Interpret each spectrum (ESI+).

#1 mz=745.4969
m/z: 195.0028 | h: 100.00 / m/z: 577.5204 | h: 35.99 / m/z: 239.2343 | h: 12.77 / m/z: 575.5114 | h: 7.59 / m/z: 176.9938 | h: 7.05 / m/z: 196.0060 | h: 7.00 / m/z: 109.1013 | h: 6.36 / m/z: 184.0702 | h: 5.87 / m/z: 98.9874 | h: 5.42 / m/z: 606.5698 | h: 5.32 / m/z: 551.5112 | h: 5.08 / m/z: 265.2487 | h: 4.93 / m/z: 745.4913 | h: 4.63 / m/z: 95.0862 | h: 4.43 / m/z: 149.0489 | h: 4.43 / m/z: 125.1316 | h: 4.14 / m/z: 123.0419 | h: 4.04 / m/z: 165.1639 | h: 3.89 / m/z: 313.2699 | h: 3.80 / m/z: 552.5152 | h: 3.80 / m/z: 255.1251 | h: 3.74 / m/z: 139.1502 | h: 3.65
Assigned ions: 577.5204 C37H69O4+, 265.2487 C16H34NaO+, 195.0028 C3H9NaO6P+, 125.1316 C9H17+, 109.1013 C8H13+, 95.0862 C7H11+. Best ion formula, uncertain: C38H75NaO10P+. It comes off at 456 s.

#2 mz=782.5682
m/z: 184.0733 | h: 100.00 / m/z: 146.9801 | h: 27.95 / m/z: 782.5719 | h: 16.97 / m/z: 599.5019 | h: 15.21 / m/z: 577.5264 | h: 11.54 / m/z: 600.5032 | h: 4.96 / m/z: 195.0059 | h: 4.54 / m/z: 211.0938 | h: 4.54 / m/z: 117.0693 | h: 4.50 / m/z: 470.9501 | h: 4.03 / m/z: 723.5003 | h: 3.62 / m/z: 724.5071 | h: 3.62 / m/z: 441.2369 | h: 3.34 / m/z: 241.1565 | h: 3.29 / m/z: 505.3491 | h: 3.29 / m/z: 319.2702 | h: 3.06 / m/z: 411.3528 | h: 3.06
Assigned ions: 211.0938 C9H16NaO4+, 117.0693 C9H9+. The ion is C42H82NNaO8P+. Likely class: Glycerophospholipids. It comes off at 451 s.

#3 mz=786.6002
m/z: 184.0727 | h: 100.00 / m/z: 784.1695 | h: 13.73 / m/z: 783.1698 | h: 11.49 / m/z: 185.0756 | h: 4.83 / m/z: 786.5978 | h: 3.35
Lipid: PC 36:2 (C44H84NO8P, [M+H]+). Only the total of carbons and double bonds is known. It comes off at 503 s.

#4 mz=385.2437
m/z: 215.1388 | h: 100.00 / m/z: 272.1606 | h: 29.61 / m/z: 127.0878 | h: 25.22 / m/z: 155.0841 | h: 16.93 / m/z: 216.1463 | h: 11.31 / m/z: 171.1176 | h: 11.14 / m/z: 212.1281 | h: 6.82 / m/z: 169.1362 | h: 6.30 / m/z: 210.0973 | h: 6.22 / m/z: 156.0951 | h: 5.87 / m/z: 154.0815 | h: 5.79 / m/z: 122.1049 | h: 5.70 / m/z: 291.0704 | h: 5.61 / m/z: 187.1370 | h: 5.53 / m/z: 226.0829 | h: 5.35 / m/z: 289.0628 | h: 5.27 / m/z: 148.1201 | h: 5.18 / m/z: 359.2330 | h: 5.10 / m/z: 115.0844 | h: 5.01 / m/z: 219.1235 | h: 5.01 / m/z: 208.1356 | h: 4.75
Peaks explained: 272.1606 C12H22N3O4+, 226.0829 C9H12N3O4+, 215.1388 C10H19N2O3+, 212.1281 C11H18NO3+, 171.1176 C13H15+, 154.0815 C3H12N3O4+. Ion C18H33N4O5+, likely [M+H]+ of C18H32N4O5; structure open. Likely class: Polypeptides. It comes off at 162 s.
Candidates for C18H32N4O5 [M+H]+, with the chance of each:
  CCC(C)C(N)C(=O)NCC(=O)N1CCCC1C(=O)NC(C(=O)O)C(C)C (in silico): 0.11
  CC(C)CC(N)C(=O)NCC(=O)N1CCCC1C(=O)NC(C(=O)O)C(C)C (in silico): 0.11
  none of these: 0.78

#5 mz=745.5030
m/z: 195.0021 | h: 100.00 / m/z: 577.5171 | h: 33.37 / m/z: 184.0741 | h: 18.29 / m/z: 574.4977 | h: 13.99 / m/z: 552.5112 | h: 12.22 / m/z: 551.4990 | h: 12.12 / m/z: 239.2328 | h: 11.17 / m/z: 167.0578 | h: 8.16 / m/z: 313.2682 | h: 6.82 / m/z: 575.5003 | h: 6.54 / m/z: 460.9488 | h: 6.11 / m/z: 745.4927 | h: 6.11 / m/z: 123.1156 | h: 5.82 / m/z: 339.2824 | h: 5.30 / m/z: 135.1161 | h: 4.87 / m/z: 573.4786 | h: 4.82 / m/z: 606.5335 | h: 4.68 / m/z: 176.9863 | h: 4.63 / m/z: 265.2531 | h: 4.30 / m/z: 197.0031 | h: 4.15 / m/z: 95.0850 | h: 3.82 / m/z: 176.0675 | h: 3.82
Best ion formula, uncertain: C38H75NaO10P+. It comes off at 488 s.

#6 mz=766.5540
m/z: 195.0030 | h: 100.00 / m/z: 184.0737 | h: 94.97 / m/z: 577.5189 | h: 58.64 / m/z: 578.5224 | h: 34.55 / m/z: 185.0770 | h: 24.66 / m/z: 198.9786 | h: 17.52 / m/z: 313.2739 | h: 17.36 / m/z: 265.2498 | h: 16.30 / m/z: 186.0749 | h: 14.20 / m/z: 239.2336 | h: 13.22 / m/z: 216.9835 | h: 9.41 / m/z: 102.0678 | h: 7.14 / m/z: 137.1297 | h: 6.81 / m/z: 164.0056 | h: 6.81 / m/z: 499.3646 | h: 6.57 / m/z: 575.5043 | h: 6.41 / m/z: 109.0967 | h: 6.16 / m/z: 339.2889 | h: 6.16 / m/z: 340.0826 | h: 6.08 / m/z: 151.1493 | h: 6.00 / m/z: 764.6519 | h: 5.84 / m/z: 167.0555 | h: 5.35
Fragment formulas: 577.5189 C37H69O4+, 575.5043 C37H67O4+, 499.3646 C28H51O7+, 313.2739 C19H37O3+, 198.9786 C7H4O5P+, 184.0737 C5H15NO4P+. Level 4: C40H81NO10P+. It comes off at 482 s.

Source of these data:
MS platform: maXis
Run type: blank
Method: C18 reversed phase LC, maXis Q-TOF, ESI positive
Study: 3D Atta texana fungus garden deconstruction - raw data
Tags: Atta texana, Fungus-growing Atta texana
